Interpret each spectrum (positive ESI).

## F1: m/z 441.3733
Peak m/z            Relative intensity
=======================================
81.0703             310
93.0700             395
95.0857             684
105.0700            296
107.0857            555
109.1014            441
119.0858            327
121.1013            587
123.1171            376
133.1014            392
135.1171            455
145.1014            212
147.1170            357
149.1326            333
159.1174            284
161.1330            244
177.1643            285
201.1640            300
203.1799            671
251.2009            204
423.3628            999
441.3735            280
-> Composition C30H49O2+; not identified further. Likely class: Prenol lipids. Estimated probability 1.00. RT = 13.9 min.
Peaks: 81.0703 C6H9+; 93.0700 C7H9+; 95.0857 C7H11+; 105.0700 C8H9+; 107.0857 C8H11+; 109.1014 C8H13+; 119.0858 C9H11+; 121.1013 C9H13+; 123.1171 C9H15+; 133.1014 C10H13+; 135.1171 C10H15+; 145.1014 C11H13+; 147.1170 C11H15+; 149.1326 C11H17+; 159.1174 C12H15+; 161.1330 C12H17+; 177.1643 C13H21+; 201.1640 C15H21+; 203.1799 C15H23+; 251.2009 C16H27O2+; 423.3628 C30H47O+ loss of H2O; 441.3735 precursor

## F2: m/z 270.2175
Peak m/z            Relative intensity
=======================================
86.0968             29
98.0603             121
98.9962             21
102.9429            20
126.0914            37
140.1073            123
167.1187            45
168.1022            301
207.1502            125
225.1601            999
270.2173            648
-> Likely formula C14H27N3O2 ([M+H]+, ion C14H28N3O2+). Estimated probability 0.90. RT = 14.6 min.
Peaks: 98.0603 C5H8NO+; 140.1073 C8H14NO+; 167.1187 C9H15N2O+; 168.1022 C9H14NO2+; 207.1502 C12H19N2O+ loss of C2H9NO; 225.1601 C12H21N2O2+ loss of C2H7N; 270.2173 precursor

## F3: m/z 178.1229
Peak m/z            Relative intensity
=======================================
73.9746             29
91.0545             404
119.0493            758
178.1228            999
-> Composition C11H16NO+; not identified further. Estimated probability 0.99. RT = 15.1 min.
Peaks: 91.0545 C7H7+ loss of C4H9NO; 119.0493 C8H7O+ loss of C3H9N; 178.1228 precursor

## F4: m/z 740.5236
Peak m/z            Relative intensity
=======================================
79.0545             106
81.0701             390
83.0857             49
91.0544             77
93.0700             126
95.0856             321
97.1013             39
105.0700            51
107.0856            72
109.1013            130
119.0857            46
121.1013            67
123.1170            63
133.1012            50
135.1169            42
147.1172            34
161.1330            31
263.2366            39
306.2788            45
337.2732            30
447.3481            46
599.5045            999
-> phosphatidylethanolamine; PE 36:4; C41H74NO8P; [M+H]+. RT = 13.7 min.
Peaks: 79.0545 C6H7+; 81.0701 C6H9+; 83.0857 C6H11+; 91.0544 C7H7+; 93.0700 C7H9+; 95.0856 C7H11+; 105.0700 C8H9+; 107.0856 C8H11+; 109.1013 C8H13+; 119.0857 C9H11+; 121.1013 C9H13+; 123.1170 C9H15+; 133.1012 C10H13+; 135.1169 C10H15+; 306.2788 C20H36NO+; 447.3481 C28H47O4+; 599.5045 C39H67O4+

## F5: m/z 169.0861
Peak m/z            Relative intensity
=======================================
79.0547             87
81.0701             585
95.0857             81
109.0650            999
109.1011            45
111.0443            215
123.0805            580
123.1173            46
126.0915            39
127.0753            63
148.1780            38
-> Likely formula C9H12O3 ([M+H]+, ion C9H13O3+). Estimated probability 0.95. RT = 14.4 min.
Structure candidates for C9H12O3 [M+H]+, most likely first: 3-methyl-2-(3-oxobutyl)-2H-furan-5-one, CC(=O)CCC1OC(=O)C=C1C 0.40; 3,5-dimethyl-5-(2-oxopropyl)furan-2-one, CC(=O)CC1(C)C=C(C)C(=O)O1 0.10; CC(=O)CCC1=C(C)COC1=O (in silico) 0.05; not listed 0.45
Peaks: 79.0547 C6H7+ loss of C3H6O3; 81.0701 C6H9+ loss of C3H4O3; 95.0857 C7H11+ loss of C2H2O3; 109.0650 C7H9O+ loss of C2H4O2; 111.0443 C6H7O2+ loss of C3H6O; 123.0805 C8H11O+ loss of CH2O2; 127.0753 C7H11O2+ loss of C2H2O

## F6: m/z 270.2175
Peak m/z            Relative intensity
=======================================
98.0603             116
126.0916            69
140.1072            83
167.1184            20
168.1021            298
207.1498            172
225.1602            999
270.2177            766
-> Likely formula C14H27N3O2 ([M+H]+, ion C14H28N3O2+). Estimated probability 0.90. RT = 14.4 min.
Peaks: 98.0603 C5H8NO+; 126.0916 C7H12NO+; 140.1072 C8H14NO+; 168.1021 C9H14NO2+; 207.1498 C12H19N2O+ loss of C2H9NO; 225.1602 C12H21N2O2+ loss of C2H7N; 270.2177 precursor

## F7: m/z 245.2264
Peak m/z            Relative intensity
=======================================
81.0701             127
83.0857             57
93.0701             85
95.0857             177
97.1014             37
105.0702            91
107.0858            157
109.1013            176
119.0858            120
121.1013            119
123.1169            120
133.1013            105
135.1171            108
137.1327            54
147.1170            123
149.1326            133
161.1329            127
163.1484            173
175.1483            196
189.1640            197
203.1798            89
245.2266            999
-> Precursor ion composition C18H29+; no structure assigned. RT = 13.9 min.
Peaks: 81.0701 C6H9+; 83.0857 C6H11+; 93.0701 C7H9+; 95.0857 C7H11+; 97.1014 C7H13+; 105.0702 C8H9+; 107.0858 C8H11+; 109.1013 C8H13+; 119.0858 C9H11+; 121.1013 C9H13+; 123.1169 C9H15+; 133.1013 C10H13+; 135.1171 C10H15+; 137.1327 C10H17+; 147.1170 C11H15+ loss of C7H14; 149.1326 C11H17+ loss of C7H12; 161.1329 C12H17+ loss of C6H12; 163.1484 C12H19+ loss of C6H10; 175.1483 C13H19+ loss of C5H10; 189.1640 C14H21+ loss of C4H8; 203.1798 C15H23+ loss of C3H6; 245.2266 precursor

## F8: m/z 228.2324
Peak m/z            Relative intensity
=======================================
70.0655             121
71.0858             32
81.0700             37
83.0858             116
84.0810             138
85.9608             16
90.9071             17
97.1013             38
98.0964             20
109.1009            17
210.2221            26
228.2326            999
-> Likely formula C14H29NO ([M+H]+, ion C14H30NO+). Estimated probability 0.96. RT = 14.3 min.
Structure candidates for C14H29NO [M+H]+, most likely first: N-tetradecylidenehydroxylamine, CCCCCCCCCCCCCC=NO 0.15; not listed 0.85
Peaks: 70.0655 C4H8N+; 71.0858 C5H11+; 81.0700 C6H9+; 83.0858 C6H11+; 84.0810 C5H10N+; 97.1013 C7H13+; 98.0964 C6H12N+; 109.1009 C8H13+; 210.2221 C14H28N+ loss of H2O; 228.2326 precursor

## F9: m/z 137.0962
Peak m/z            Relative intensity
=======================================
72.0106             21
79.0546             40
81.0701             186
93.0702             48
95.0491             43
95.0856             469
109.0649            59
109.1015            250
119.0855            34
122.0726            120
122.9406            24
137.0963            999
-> Composition C9H13O+; not identified further. Estimated probability 1.00. RT = 14.4 min.
Structure candidates for C9H12O [M+H]+, most likely first: 4-Ethyl-2-methylphenol, CCc1ccc(O)c(C)c1 0.05; 2-Ethyl-6-methylphenol, CCc1cccc(C)c1O 0.04; Cc1ccc(C(C)O)cc1 0.04; 2-Ethyl-4-methylphenol, CCc1cc(C)ccc1O 0.03; not listed 0.84
Peaks: 79.0546 C6H7+ loss of C3H6O; 81.0701 C6H9+ loss of C3H4O; 93.0702 C7H9+ loss of C2H4O; 95.0491 C6H7O+ loss of C3H6; 95.0856 C7H11+ loss of C2H2O; 109.0649 C7H9O+ loss of C2H4; 109.1015 C8H13+ loss of CO; 119.0855 C9H11+ loss of H2O; 122.0726 C8H10O+•; 137.0963 precursor

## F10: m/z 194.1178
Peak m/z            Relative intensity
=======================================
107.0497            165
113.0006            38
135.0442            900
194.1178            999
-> Composition C11H16NO2+; not identified further. Estimated probability 0.99. RT = 15.2 min.
Peaks: 107.0497 C7H7O+ loss of C4H9NO; 135.0442 C8H7O2+ loss of C3H9N; 194.1178 precursor

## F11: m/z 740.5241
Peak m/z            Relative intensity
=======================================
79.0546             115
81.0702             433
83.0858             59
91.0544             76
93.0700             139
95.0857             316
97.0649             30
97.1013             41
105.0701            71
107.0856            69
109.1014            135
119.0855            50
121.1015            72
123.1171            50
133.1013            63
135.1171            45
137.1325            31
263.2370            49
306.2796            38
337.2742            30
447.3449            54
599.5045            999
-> Lipid: PE 36:4 (C41H74NO8P, [M+H]+). RT = 13.8 min.
Peaks: 79.0546 C6H7+; 81.0702 C6H9+; 83.0858 C6H11+; 91.0544 C7H7+; 93.0700 C7H9+; 95.0857 C7H11+; 97.1013 C7H13+; 105.0701 C8H9+; 107.0856 C8H11+; 109.1014 C8H13+; 119.0855 C9H11+; 121.1015 C9H13+; 123.1171 C9H15+; 133.1013 C10H13+; 135.1171 C10H15+; 263.2370 C18H31O+; 599.5045 C39H67O4+

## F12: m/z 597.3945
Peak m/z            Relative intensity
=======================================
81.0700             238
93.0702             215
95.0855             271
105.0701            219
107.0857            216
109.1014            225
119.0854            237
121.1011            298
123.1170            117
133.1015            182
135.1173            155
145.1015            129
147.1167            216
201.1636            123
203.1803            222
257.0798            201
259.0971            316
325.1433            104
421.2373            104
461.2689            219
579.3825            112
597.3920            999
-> Composition C40H53O4+; not identified further. Estimated probability 0.92. RT = 14.3 min.
Peaks: 81.0700 C6H9+; 93.0702 C7H9+; 95.0855 C7H11+; 105.0701 C8H9+; 107.0857 C8H11+; 109.1014 C8H13+; 119.0854 C9H11+; 121.1011 C9H13+; 123.1170 C9H15+; 133.1015 C10H13+; 135.1173 C10H15+; 145.1015 C11H13+; 147.1167 C11H15+; 201.1636 C15H21+; 203.1803 C15H23+; 259.0971 C15H15O4+; 325.1433 C20H21O4+; 421.2373 C27H33O4+; 461.2689 C30H37O4+; 579.3825 C40H51O3+ loss of H2O; 597.3920 precursor

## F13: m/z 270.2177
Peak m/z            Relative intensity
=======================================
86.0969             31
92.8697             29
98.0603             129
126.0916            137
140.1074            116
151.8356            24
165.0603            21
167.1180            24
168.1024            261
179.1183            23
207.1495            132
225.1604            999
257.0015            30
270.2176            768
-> Likely formula C14H27N3O2 ([M+H]+, ion C14H28N3O2+). Estimated probability 0.90. RT = 14.7 min.
Peaks: 98.0603 C5H8NO+; 126.0916 C7H12NO+; 140.1074 C8H14NO+; 168.1024 C9H14NO2+; 207.1495 C12H19N2O+ loss of C2H9NO; 225.1604 C12H21N2O2+ loss of C2H7N; 270.2176 precursor

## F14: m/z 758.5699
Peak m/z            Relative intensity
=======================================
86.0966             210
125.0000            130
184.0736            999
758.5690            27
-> Fragments are those of a phosphatidylcholine. Mass fits PC 34:2, C42H80NO8P, as [M+H]+. RT = 13.7 min.
Peaks: 86.0966 C5H12N+; 125.0000 C2H6O4P+; 184.0736 C5H15NO4P+; 758.5690 precursor

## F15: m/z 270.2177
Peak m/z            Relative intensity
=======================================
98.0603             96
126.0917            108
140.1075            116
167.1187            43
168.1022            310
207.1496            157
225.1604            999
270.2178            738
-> Likely formula C14H27N3O2 ([M+H]+, ion C14H28N3O2+). Estimated probability 0.90. RT = 15.2 min.
Peaks: 98.0603 C5H8NO+; 126.0917 C7H12NO+; 140.1075 C8H14NO+; 167.1187 C9H15N2O+; 168.1022 C9H14NO2+; 207.1496 C12H19N2O+ loss of C2H9NO; 225.1604 C12H21N2O2+ loss of C2H7N; 270.2178 precursor

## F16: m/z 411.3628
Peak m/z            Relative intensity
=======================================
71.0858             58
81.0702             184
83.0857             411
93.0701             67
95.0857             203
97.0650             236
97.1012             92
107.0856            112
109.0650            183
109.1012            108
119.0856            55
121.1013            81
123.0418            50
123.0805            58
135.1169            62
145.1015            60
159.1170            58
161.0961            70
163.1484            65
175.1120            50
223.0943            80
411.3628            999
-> Likely formula C29H46O ([M+H]+, ion C29H47O+). Likely class: Steroids and steroid derivatives. Estimated probability 0.79. RT = 13.7 min.
Structure candidates for C29H46O [M+H]+, most likely first: Stigmasta-4,6-dien-3-one, CCC(CCC(C)C1CCC2C3C=CC4=CC(=O)CCC4(C)C3CCC12C)C(C)C 0.40; Stigmasta-3,5-dien-7-one, CCC(CCC(C)C1CCC2C3C(=O)C=C4C=CCCC4(C)C3CCC12C)C(C)C 0.06; CCC(CCC(C)C1CCC2C3CC(=O)C4=CC=CCC4(C)C3CCC12C)C(C)C 0.04; not listed 0.50
Peaks: 71.0858 C5H11+; 81.0702 C6H9+; 83.0857 C6H11+; 93.0701 C7H9+; 95.0857 C7H11+; 97.0650 C6H9O+; 97.1012 C7H13+; 107.0856 C8H11+; 109.0650 C7H9O+; 109.1012 C8H13+; 119.0856 C9H11+; 121.1013 C9H13+; 123.0805 C8H11O+; 135.1169 C10H15+; 145.1015 C11H13+; 159.1170 C12H15+; 161.0961 C11H13O+; 163.1484 C12H19+; 175.1120 C12H15O+; 411.3628 precursor

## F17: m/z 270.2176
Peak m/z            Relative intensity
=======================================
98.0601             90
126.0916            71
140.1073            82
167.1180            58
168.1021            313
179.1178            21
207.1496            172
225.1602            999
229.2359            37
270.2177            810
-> Likely formula C14H27N3O2 ([M+H]+, ion C14H28N3O2+). Estimated probability 0.90. RT = 14.3 min.
Peaks: 98.0601 C5H8NO+; 126.0916 C7H12NO+; 140.1073 C8H14NO+; 167.1180 C9H15N2O+; 168.1021 C9H14NO2+; 207.1496 C12H19N2O+ loss of C2H9NO; 225.1602 C12H21N2O2+ loss of C2H7N; 270.2177 precursor

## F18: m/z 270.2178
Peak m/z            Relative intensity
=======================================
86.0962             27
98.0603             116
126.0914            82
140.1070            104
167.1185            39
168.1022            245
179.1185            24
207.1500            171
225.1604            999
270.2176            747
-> Likely formula C14H27N3O2 ([M+H]+, ion C14H28N3O2+). Estimated probability 0.90. RT = 15.0 min.
Peaks: 98.0603 C5H8NO+; 126.0914 C7H12NO+; 140.1070 C8H14NO+; 168.1022 C9H14NO2+; 207.1500 C12H19N2O+ loss of C2H9NO; 225.1604 C12H21N2O2+ loss of C2H7N; 270.2176 precursor

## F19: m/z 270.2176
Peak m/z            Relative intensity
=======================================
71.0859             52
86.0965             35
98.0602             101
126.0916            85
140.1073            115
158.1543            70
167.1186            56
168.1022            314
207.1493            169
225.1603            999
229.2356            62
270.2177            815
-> Likely formula C14H27N3O2 ([M+H]+, ion C14H28N3O2+). Estimated probability 0.90. RT = 14.1 min.
Peaks: 71.0859 C5H11+; 98.0602 C5H8NO+; 126.0916 C7H12NO+; 140.1073 C8H14NO+; 158.1543 C9H20NO+; 167.1186 C9H15N2O+; 168.1022 C9H14NO2+; 207.1493 C12H19N2O+ loss of C2H9NO; 225.1603 C12H21N2O2+ loss of C2H7N; 270.2177 precursor

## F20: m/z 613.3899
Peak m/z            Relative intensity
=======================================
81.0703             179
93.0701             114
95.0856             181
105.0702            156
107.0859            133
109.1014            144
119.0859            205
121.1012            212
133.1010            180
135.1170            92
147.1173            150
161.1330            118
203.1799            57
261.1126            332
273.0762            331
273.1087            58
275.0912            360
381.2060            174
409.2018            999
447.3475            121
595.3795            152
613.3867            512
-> Ion C40H53O5+; neutral C40H52O5, RDBE 15; structure open. RT = 14.0 min.
Peaks: 81.0703 C6H9+; 93.0701 C7H9+; 95.0856 C7H11+; 105.0702 C8H9+; 107.0859 C8H11+; 109.1014 C8H13+; 119.0859 C9H11+; 121.1012 C9H13+; 133.1010 C10H13+; 135.1170 C10H15+; 147.1173 C11H15+; 161.1330 C12H17+; 203.1799 C15H23+; 261.1126 C15H17O4+; 273.0762 C15H13O5+; 275.0912 C15H15O5+; 381.2060 C24H29O4+; 409.2018 C25H29O5+; 447.3475 C28H47O4+; 595.3795 C40H51O4+ loss of H2O; 613.3867 precursor

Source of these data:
Species named by the depositors: Solanum lycopersicum
Acquired on: Q Exactive
Sample: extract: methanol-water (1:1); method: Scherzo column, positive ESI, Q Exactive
Study: Tomato Endophyte Positive Mode
